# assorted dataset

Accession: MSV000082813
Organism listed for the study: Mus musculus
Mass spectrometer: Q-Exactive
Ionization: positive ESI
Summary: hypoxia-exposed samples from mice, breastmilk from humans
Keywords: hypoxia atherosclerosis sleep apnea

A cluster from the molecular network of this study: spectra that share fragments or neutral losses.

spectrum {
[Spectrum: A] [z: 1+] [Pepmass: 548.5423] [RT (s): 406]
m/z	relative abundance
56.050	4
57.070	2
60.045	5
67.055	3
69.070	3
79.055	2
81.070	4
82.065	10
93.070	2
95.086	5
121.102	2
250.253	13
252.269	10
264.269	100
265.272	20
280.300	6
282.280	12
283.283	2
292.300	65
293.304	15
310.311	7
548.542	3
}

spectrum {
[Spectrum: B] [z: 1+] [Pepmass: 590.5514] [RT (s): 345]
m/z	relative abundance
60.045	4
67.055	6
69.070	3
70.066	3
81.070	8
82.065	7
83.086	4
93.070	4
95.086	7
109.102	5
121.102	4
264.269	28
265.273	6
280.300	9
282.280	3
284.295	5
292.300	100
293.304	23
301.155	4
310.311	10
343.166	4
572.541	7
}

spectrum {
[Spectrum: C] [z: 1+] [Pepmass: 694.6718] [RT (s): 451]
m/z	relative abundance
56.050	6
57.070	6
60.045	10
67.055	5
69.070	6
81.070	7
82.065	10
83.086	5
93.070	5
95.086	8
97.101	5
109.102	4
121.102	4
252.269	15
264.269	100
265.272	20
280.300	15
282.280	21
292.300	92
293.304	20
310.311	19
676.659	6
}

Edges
A to C: +146.129, +C8H18O2
B to C: +104.120, +C6H16O

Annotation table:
C: Likely formula C44H87NO4 ([M+H]+, ion C44H88NO4+).
A: Fragments are those of a ceramide. Mass fits Cer 36:1;O2, C36H71NO3, as [M+H-H2O]+. Only the total of carbons and double bonds is known.
B: Lipid Cer 38:3;O2 (C38H71NO3, [M+H]+); chains and positions are not fixed.
